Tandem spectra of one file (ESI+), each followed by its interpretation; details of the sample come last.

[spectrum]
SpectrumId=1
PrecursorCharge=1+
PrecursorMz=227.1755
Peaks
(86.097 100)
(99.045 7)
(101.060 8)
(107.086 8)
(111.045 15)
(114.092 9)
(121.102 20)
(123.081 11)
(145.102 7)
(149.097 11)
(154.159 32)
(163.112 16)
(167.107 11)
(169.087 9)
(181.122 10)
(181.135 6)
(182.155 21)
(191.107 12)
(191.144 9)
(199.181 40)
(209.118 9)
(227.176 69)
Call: C12H23N2O2+; most likely C12H22N2O2 as [M+H]+. No structure assigned. Likely class: Carboxylic acids and derivatives. Observed at 700 s.
Ranked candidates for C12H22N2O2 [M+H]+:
0.21 Cyclo(L-leucyl-leucyl), CC(C)CC1NC(=O)C(CC(C)C)NC1=O
0.12 Cyclo-(Leu-Ile), CCC(C)C1N=C(O)C(CC(C)C)N=C1O
0.10 cyclo(L-isoleucyl-isoleucyl), CCC(C)C1NC(=O)C(C(C)CC)NC1=O
0.57 something else
Assigned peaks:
227.176 precursor
199.181 C11H23N2O+ loss of CO
182.155 C11H20NO+ loss of CH3NO
181.135 C10H17N2O+ loss of C2H6O
181.122 C11H17O2+ loss of CH6N2
167.107 C10H15O2+ loss of C2H8N2
163.112 C11H15O+ loss of CH8N2O
154.159 C10H20N+ loss of C2H3NO2
149.097 C10H13O+ loss of C2H10N2O
145.102 C11H13+ loss of CH10N2O2
123.081 C8H11O+ loss of C4H12N2O
121.102 C9H13+ loss of C3H10N2O2
114.092 C6H12NO+ loss of C6H11NO
111.045 C6H7O2+ loss of C6H16N2
107.086 C8H11+ loss of C4H12N2O2
101.060 C5H9O2+ loss of C7H14N2
99.045 C5H7O2+ loss of C7H16N2
86.097 C5H12N+ loss of C7H11NO2

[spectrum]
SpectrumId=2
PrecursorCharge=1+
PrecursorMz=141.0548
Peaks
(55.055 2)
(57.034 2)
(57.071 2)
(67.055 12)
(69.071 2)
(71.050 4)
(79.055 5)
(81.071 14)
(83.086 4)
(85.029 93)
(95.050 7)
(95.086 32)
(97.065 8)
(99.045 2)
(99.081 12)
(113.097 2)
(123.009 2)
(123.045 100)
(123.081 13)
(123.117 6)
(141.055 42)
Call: Composition C7H9O3+; not identified further. Observed at 692 s.
Assigned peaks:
141.055 precursor
123.045 C7H7O2+ loss of H2O
97.065 C6H9O+ loss of CO2
95.050 C6H7O+ loss of CH2O2
85.029 C4H5O2+ loss of C3H4O
79.055 C6H7+ loss of CH2O3
71.050 C4H7O+ loss of C3H2O2
67.055 C5H7+ loss of C2H2O3

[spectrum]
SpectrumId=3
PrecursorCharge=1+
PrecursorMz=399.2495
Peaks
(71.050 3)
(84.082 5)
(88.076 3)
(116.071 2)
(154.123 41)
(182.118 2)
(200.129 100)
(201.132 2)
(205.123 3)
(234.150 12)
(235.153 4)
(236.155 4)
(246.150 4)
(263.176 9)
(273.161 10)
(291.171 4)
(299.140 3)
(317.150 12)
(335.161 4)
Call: Composition C20H35N2O6+; not identified further. Observed at 667 s.
Assigned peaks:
263.176 C15H23N2O2+ loss of C5H12O4
234.150 C14H20NO2+ loss of C6H15NO4
200.129 C10H18NO3+ loss of C10H17NO3
154.123 C9H16NO+
84.082 C5H10N+

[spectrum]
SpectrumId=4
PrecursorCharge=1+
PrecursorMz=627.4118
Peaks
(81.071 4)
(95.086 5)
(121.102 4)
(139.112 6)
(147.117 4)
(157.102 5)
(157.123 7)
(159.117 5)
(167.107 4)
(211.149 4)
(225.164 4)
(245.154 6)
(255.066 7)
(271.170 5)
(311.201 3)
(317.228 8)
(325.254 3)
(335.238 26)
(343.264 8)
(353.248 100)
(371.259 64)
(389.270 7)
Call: Level 4: C34H58O10 | [M+H]+. Observed at 716 s.
Assigned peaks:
389.270 C24H37O4+
343.264 C23H35O2+
335.238 C24H31O+
317.228 C24H29+
271.170 C18H23O2+
255.066 C15H11O4+
245.154 C16H21O2+
159.117 C12H15+
157.123 C9H17O2+
157.102 C12H13+
139.112 C9H15O+
121.102 C9H13+
95.086 C7H11+

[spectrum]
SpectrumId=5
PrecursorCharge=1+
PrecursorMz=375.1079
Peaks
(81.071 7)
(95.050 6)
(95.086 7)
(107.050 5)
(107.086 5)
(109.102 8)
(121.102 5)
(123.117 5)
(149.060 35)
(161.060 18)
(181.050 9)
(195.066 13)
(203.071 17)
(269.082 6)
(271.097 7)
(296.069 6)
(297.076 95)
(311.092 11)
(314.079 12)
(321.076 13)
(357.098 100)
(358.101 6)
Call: C19H19O8+; most likely C19H18O8 as [M+H]+. No structure assigned. Observed at 670 s.
Assigned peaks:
357.098 C19H17O7+ loss of H2O
321.076 C19H13O5+ loss of 3 H2O
314.079 C17H14O6+•
311.092 C18H15O5+ loss of CH2O2 + H2O
297.076 C17H13O5+ loss of C2H6O3
271.097 C16H15O4+ loss of C3H4O4
269.082 C16H13O4+ loss of C3H6O4
203.071 C12H11O3+ loss of C7H8O5
195.066 C10H11O4+ loss of C9H8O4
181.050 C9H9O4+ loss of C10H10O4
161.060 C10H9O2+
149.060 C9H9O2+
121.102 C9H13+
109.102 C8H13+
107.086 C8H11+
107.050 C7H7O+
95.086 C7H11+
95.050 C6H7O+
81.071 C6H9+

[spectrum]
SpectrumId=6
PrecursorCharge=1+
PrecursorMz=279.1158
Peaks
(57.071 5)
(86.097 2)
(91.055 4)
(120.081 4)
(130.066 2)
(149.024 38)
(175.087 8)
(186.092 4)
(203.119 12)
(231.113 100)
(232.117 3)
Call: C14H19N2O2S+; most likely C14H18N2O2S as [M+H]+. No structure assigned. Observed at 668 s.
Ranked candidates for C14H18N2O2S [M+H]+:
0.20 3-benzyl-6-(2-methylsulfanylethyl)piperazine-2,5-dione, CSCCC1NC(=O)C(Cc2ccccc2)NC1=O (in silico)
0.80 something else
Assigned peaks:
231.113 C13H15N2O2+ loss of CH4S
203.119 C12H15N2O+ loss of C2H4OS
175.087 C10H11N2O+ loss of C4H8OS
91.055 C7H7+ loss of C7H12N2O2S
57.071 C4H9+

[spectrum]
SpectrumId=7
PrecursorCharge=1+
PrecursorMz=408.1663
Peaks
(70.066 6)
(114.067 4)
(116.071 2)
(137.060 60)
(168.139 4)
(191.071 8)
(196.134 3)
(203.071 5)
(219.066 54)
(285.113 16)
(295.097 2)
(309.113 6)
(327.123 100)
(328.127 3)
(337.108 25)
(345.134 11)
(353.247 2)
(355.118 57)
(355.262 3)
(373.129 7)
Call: C20H26NO8+; most likely C20H22O8 as [M+NH4]+. No structure assigned. Observed at 684 s.
Assigned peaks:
373.129 C20H21O7+ loss of H2O + NH3
355.118 C20H19O6+ loss of 2 H2O + NH3
345.134 C19H21O6+ loss of CH5NO2
337.108 C20H17O5+ loss of H9NO3
327.123 C19H19O5+ loss of CH7NO3
309.113 C19H17O4+ loss of CH9NO4
285.113 C17H17O4+ loss of C3H9NO4
219.066 C12H11O4+ loss of C8H15NO4
203.071 C12H11O3+
191.071 C11H11O3+
137.060 C8H9O2+

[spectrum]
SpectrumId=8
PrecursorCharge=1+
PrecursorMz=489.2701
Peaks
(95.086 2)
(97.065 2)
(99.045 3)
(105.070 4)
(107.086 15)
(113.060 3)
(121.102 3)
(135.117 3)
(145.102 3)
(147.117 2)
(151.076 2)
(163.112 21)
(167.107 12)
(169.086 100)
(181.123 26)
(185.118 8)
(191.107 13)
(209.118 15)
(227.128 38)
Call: Composition C24H41O10+; not identified further. Observed at 673 s.
Assigned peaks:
227.128 C12H19O4+
209.118 C12H17O3+
191.107 C12H15O2+
185.118 C10H17O3+
181.123 C11H17O2+
169.086 C9H13O3+
167.107 C10H15O2+
163.112 C11H15O+
107.086 C8H11+

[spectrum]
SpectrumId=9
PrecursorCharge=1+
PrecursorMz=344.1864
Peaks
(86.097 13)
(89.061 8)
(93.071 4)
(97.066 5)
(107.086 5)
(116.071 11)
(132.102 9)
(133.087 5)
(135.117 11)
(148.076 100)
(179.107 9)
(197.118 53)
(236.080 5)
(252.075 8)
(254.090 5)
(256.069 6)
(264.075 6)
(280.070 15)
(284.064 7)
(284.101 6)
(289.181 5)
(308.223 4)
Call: Composition C20H26NO4+; not identified further. Observed at 678 s.
Assigned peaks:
289.181 C18H25O3+ loss of C2HNO
197.118 C11H17O3+ loss of C9H9NO
179.107 C11H15O2+ loss of C9H11NO2
148.076 C9H10NO+ loss of C11H16O3
135.117 C10H15+
132.102 C6H14NO2+
116.071 C5H10NO2+
107.086 C8H11+
97.066 C6H9O+
93.071 C7H9+
86.097 C5H12N+

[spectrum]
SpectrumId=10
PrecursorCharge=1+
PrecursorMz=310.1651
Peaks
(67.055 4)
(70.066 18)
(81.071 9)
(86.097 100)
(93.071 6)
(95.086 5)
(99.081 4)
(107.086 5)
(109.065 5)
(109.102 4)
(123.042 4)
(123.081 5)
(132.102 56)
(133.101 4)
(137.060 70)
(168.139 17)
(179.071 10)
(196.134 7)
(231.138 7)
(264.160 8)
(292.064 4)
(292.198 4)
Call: Composition C16H24NO5+; not identified further. Likely class: Carboxylic acids and derivatives. Observed at 710 s.
Assigned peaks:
264.160 C15H22NO3+ loss of CH2O2
231.138 C15H19O2+ loss of CH5NO3
196.134 C11H18NO2+ loss of C5H6O3
179.071 C10H11O3+ loss of C6H13NO2
168.139 C10H18NO+ loss of C6H6O4
137.060 C8H9O2+ loss of C8H15NO3
132.102 C6H14NO2+ loss of C10H10O3
123.081 C8H11O+ loss of C8H13NO4
109.065 C7H9O+
107.086 C8H11+
99.081 C6H11O+
95.086 C7H11+
93.071 C7H9+
86.097 C5H12N+
81.071 C6H9+
70.066 C4H8N+

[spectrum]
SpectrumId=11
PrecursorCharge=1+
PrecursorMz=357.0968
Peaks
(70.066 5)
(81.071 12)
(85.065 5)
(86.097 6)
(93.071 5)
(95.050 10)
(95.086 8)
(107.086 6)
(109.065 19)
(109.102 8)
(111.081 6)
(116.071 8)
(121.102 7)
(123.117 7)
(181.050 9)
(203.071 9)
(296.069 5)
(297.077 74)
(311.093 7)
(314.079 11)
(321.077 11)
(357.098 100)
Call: Ion formula probably C19H17O7+. Observed at 672 s.
Assigned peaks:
357.098 precursor
321.077 C19H13O5+ loss of 2 H2O
314.079 C17H14O6+•
311.093 C18H15O5+ loss of CH2O2
297.077 C17H13O5+ loss of C2H4O2
203.071 C12H11O3+ loss of C7H6O4
181.050 C9H9O4+ loss of C10H8O3
111.081 C7H11O+
109.065 C7H9O+
107.086 C8H11+
95.086 C7H11+
95.050 C6H7O+
93.071 C7H9+
85.065 C5H9O+
81.071 C6H9+

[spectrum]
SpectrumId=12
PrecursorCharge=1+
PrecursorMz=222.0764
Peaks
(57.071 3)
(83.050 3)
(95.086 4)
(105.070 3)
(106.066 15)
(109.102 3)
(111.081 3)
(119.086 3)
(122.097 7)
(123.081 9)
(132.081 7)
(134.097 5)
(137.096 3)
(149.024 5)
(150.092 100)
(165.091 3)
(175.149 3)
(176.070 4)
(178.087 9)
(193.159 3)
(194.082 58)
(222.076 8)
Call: Composition C11H12NO4+; not identified further. Observed at 676 s.
Assigned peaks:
222.076 precursor
194.082 C10H12NO3+ loss of CO
178.087 C10H12NO2+ loss of CO2
150.092 C9H12NO+ loss of C2O3
149.024 C8H5O3+ loss of C3H7NO
134.097 C9H12N+ loss of C2O4
132.081 C9H10N+ loss of C2H2O4
123.081 C8H11O+ loss of C3HNO3
122.097 C8H12N+ loss of C3O4
106.066 C7H8N+ loss of C4H4O4

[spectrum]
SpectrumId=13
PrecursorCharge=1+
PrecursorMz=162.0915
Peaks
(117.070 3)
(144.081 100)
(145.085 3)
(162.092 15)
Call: C10H12NO+; most likely C10H11NO as [M+H]+. No structure assigned. Likely class: Indoles and derivatives. Observed at 701 s.
Ranked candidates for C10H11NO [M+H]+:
0.32 Indole-3-ethanol, OCCc1c[nH]c2ccccc12
0.03 2-(2H-isoindol-5-yl)ethanol, OCCc1ccc2c[nH]cc2c1
0.65 something else
Assigned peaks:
162.092 precursor
144.081 C10H10N+ loss of H2O

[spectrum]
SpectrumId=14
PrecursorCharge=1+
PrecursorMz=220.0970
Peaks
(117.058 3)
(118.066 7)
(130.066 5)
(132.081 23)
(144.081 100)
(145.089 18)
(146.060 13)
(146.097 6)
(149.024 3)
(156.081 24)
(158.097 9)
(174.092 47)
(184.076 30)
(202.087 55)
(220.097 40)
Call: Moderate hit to 2-hydroxy-3-(1H-indol-3-yl)butanoic acid, CC(c1c[nH]c2ccccc12)C(O)C(=O)O; C12H13NO3 as [M+H]+. The formula is firmer than the structure. (Organoheterocyclic compounds / Indoles and derivatives). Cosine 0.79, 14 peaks. Observed at 695 s.
Assigned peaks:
220.097 precursor
202.087 C12H12NO2+ loss of H2O
184.076 C12H10NO+ loss of 2 H2O
174.092 C11H12NO+ loss of CH2O2
158.097 C11H12N+ loss of CH2O3
156.081 C11H10N+ loss of CH2O2 + H2O
146.097 C10H12N+ loss of C2H2O3
146.060 C9H8NO+ loss of C3H6O2
145.089 C10H11N+•
144.081 C10H10N+ loss of C2H4O3
132.081 C9H10N+ loss of C3H4O3
130.066 C9H8N+ loss of C3H6O3
118.066 C8H8N+ loss of C4H6O3

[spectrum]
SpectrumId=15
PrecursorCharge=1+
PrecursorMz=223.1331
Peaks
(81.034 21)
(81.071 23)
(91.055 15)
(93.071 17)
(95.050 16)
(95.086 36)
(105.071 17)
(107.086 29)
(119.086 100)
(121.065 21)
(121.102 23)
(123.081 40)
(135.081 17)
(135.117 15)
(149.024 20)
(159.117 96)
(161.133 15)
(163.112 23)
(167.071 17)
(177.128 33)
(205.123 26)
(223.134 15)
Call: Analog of parthenolide (C=C1C(=O)OC2C1CCC(C)=CCCC1(C)OC21); mass difference -26.0157, -C2H2. Formula C13H18O3, [M+H]+. Treat the relationship as a lead only. Observed at 709 s.
Assigned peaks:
223.134 precursor
205.123 C13H17O2+ loss of H2O
177.128 C12H17O+ loss of CH2O2
163.112 C11H15O+ loss of C2H4O2
161.133 C12H17+ loss of CH2O3
159.117 C12H15+ loss of CH2O2 + H2O
135.117 C10H15+ loss of C3H4O3
135.081 C9H11O+ loss of C4H8O2
123.081 C8H11O+ loss of C5H8O2
121.102 C9H13+ loss of C4H6O3
121.065 C8H9O+ loss of C5H10O2
119.086 C9H11+ loss of C4H8O3
107.086 C8H11+ loss of C5H8O3
105.071 C8H9+ loss of C5H10O3
95.086 C7H11+ loss of C6H8O3
95.050 C6H7O+ loss of C7H12O2
93.071 C7H9+ loss of C6H10O3
91.055 C7H7+ loss of C6H12O3
81.071 C6H9+ loss of C7H10O3

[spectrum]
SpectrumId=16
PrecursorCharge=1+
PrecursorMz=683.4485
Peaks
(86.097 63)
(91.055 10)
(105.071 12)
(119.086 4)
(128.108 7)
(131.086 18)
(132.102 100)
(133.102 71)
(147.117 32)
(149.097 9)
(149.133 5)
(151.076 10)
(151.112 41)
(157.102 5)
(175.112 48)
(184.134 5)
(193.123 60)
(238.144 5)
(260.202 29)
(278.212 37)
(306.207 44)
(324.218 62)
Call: Composition C36H63N2O10+; not identified further. Likely class: Carboxylic acids and derivatives. Observed at 663 s.
Assigned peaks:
324.218 C18H30NO4+
306.207 C18H28NO3+
278.212 C17H28NO2+
260.202 C17H26NO+
238.144 C13H20NO3+
193.123 C12H17O2+
184.134 C10H18NO2+
175.112 C12H15O+
157.102 C12H13+
151.112 C10H15O+
151.076 C9H11O2+
149.133 C11H17+
149.097 C10H13O+
147.117 C11H15+
133.102 C10H13+
132.102 C6H14NO2+
131.086 C10H11+
128.108 C7H14NO+
119.086 C9H11+
105.071 C8H9+
91.055 C7H7+
86.097 C5H12N+

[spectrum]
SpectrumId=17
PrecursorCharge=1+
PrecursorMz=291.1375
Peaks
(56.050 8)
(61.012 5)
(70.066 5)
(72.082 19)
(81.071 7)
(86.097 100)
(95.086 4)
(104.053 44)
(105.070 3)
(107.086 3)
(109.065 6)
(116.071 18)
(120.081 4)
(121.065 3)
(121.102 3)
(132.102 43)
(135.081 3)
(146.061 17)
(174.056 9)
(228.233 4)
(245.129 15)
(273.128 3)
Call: C12H23N2O4S+; most likely C12H22N2O4S as [M+H]+. No structure assigned. Likely class: Carboxylic acids and derivatives. Observed at 662 s.
Assigned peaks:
146.061 C9H8NO+ loss of C3H15NO3S
132.102 C6H14NO2+ loss of C6H9NO2S
116.071 C5H10NO2+ loss of C7H13NO2S
109.065 C7H9O+ loss of C5H14N2O3S
104.053 C4H10NS+ loss of C8H13NO4
86.097 C5H12N+
81.071 C6H9+
72.082 C4H10N+
70.066 C4H8N+
61.012 C2H5S+
56.050 C3H6N+

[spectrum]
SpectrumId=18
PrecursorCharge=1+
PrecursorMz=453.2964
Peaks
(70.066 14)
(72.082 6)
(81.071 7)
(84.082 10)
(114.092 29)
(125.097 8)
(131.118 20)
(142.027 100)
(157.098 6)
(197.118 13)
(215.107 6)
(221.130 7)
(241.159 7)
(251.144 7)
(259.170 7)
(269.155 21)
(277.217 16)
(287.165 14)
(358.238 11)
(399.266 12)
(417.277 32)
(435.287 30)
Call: Composition C24H41N2O6+; not identified further. Observed at 677 s.
Assigned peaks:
435.287 C24H39N2O5+ loss of H2O
417.277 C24H37N2O4+ loss of 2 H2O
399.266 C24H35N2O3+ loss of 3 H2O
358.238 C22H32NO3+ loss of C2H9NO3
277.217 C18H29O2+ loss of C6H12N2O4
259.170 C17H23O2+ loss of C7H18N2O4
241.159 C17H21O+
221.130 C12H17N2O2+
215.107 C14H15O2+
197.118 C11H17O3+
157.098 C7H13N2O2+
142.027 C6H6O4+•
131.118 C6H15N2O+
125.097 C8H13O+
114.092 C6H12NO+
84.082 C5H10N+
81.071 C6H9+
72.082 C4H10N+
70.066 C4H8N+

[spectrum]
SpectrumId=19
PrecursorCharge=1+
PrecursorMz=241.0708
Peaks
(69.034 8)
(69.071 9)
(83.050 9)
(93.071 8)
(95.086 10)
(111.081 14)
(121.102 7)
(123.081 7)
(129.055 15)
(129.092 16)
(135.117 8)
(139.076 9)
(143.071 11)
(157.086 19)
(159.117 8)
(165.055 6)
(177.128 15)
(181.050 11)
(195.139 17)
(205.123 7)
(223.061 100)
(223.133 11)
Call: C11H13O6+; most likely C11H12O6 as [M+H]+. No structure assigned. Observed at 664 s.
Assigned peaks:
223.061 C11H11O5+ loss of H2O
181.050 C9H9O4+ loss of C2H4O2
165.055 C9H9O3+ loss of C2H4O3
157.086 C8H13O3+ loss of C3O3
143.071 C7H11O3+ loss of C4H2O3
139.076 C8H11O2+ loss of C3H2O4
129.055 C6H9O3+ loss of C5H4O3
123.081 C8H11O+ loss of C3H2O5
111.081 C7H11O+ loss of C4H2O5
95.086 C7H11+ loss of C4H2O6
93.071 C7H9+ loss of C4H4O6
83.050 C5H7O+ loss of C6H6O5
69.071 C5H9+ loss of C6H4O6
69.034 C4H5O+ loss of C7H8O5

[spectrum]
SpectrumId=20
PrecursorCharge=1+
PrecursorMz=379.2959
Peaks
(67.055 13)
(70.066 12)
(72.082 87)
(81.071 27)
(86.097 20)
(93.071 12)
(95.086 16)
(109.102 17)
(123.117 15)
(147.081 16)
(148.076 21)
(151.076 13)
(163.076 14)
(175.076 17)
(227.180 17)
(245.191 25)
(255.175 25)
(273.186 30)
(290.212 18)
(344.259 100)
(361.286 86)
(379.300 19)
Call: C22H39N2O3+; most likely C22H38N2O3 as [M+H]+. No structure assigned. Observed at 678 s.
Assigned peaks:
379.300 precursor
361.286 C22H37N2O2+ loss of H2O
344.259 C22H34NO2+ loss of H2O + NH3
290.212 C18H28NO2+ loss of C4H11NO
245.191 C17H25O+ loss of C5H14N2O2
175.076 C11H11O2+
163.076 C10H11O2+
151.076 C9H11O2+
148.076 C9H10NO+
147.081 C10H11O+
123.117 C9H15+
109.102 C8H13+
95.086 C7H11+
93.071 C7H9+
86.097 C5H12N+
81.071 C6H9+
72.082 C4H10N+
70.066 C4H8N+
67.055 C5H7+

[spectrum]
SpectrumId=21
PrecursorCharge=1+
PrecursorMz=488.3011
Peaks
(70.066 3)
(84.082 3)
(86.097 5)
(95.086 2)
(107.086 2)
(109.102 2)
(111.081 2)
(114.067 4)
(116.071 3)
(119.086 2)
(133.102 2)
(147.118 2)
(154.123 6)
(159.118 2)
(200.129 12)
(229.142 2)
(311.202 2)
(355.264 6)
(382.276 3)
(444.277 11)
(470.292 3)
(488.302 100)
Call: Ion formula probably C28H42NO6+. Observed at 664 s.
Assigned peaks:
488.302 precursor
470.292 C28H40NO5+ loss of H2O
444.277 C26H38NO5+ loss of C2H4O
382.276 C25H36NO2+ loss of C3H6O4
355.264 C24H35O2+ loss of C4H7NO4
311.202 C21H27O2+ loss of C7H15NO4
200.129 C10H18NO3+
159.118 C12H15+
154.123 C9H16NO+
147.118 C11H15+
133.102 C10H13+
119.086 C9H11+
116.071 C5H10NO2+
111.081 C7H11O+
109.102 C8H13+
107.086 C8H11+
95.086 C7H11+
86.097 C5H12N+
84.082 C5H10N+
70.066 C4H8N+

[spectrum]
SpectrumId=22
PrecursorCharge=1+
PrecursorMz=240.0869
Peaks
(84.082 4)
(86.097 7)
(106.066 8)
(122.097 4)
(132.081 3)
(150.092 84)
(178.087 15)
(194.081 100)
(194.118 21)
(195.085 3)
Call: C11H14NO5+; most likely C11H13NO5 as [M+H]+. No structure assigned. Observed at 674 s.
Assigned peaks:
194.081 C10H12NO3+ loss of CH2O2
178.087 C10H12NO2+ loss of CH2O3
150.092 C9H12NO+ loss of C2H2O4
106.066 C7H8N+ loss of C4H6O5

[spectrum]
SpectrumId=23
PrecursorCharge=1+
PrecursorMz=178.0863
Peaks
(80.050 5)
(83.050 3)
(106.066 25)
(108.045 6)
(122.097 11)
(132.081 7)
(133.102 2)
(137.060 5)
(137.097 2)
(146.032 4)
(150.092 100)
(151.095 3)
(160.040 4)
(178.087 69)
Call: Composition C10H12NO2+; not identified further. Possibly an in-source product of scan 22. Observed at 675 s.
Assigned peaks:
178.087 precursor
150.092 C9H12NO+ loss of CO
137.060 C8H9O2+ loss of C2H3N
132.081 C9H10N+ loss of CH2O2
122.097 C8H12N+ loss of C2O2
108.045 C6H6NO+ loss of C4H6O
106.066 C7H8N+ loss of C3H4O2
80.050 C5H6N+ loss of C5H6O2

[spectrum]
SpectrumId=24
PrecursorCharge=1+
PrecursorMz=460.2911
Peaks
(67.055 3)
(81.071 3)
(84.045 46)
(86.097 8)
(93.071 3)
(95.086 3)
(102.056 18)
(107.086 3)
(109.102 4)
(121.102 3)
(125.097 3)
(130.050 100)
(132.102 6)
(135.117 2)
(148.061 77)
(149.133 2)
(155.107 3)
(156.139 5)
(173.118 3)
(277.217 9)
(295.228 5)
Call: C23H42NO8+; most likely C23H41NO8 as [M+H]+. No structure assigned. Likely class: Carboxylic acids and derivatives. Observed at 701 s.
Assigned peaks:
295.228 C18H31O3+ loss of C5H11NO5
277.217 C18H29O2+ loss of C5H13NO6
156.139 C9H18NO+
148.061 C5H10NO4+
132.102 C6H14NO2+
130.050 C5H8NO3+
109.102 C8H13+
102.056 C4H8NO2+
86.097 C5H12N+
84.045 C4H6NO+

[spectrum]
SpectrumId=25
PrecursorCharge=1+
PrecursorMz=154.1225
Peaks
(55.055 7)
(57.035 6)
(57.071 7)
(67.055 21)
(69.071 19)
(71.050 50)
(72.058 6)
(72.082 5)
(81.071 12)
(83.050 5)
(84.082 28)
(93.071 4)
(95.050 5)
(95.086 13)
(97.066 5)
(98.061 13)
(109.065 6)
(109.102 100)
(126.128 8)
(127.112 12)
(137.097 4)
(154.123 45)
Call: Composition C9H16NO+; not identified further. Observed at 690 s.
Assigned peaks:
154.123 precursor
137.097 C9H13O+ loss of NH3
127.112 C8H15O+ loss of HCN
126.128 C8H16N+ loss of CO
109.102 C8H13+ loss of CH3NO
109.065 C7H9O+ loss of C2H7N
98.061 C5H8NO+ loss of C4H8
97.066 C6H9O+ loss of C3H7N
95.086 C7H11+ loss of C2H5NO
95.050 C6H7O+ loss of C3H9N
84.082 C5H10N+ loss of C4H6O
83.050 C5H7O+ loss of C4H9N
81.071 C6H9+ loss of C3H7NO
72.082 C4H10N+ loss of C5H6O
71.050 C4H7O+ loss of C5H9N
69.071 C5H9+ loss of C4H7NO
67.055 C5H7+ loss of C4H9NO
57.071 C4H9+ loss of C5H7NO
57.035 C3H5O+ loss of C6H11N
55.055 C4H7+ loss of C5H9NO

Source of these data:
Sample origin: Mus musculus
Mass spectrometer: Q-Exactive
Study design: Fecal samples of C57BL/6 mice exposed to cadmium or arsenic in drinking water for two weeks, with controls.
Run details: strain: C57BL/6; medium: drinking water; material: feces; method: nanoLC Q-Exactive positive DDA; time: 2 weeks exposure
Data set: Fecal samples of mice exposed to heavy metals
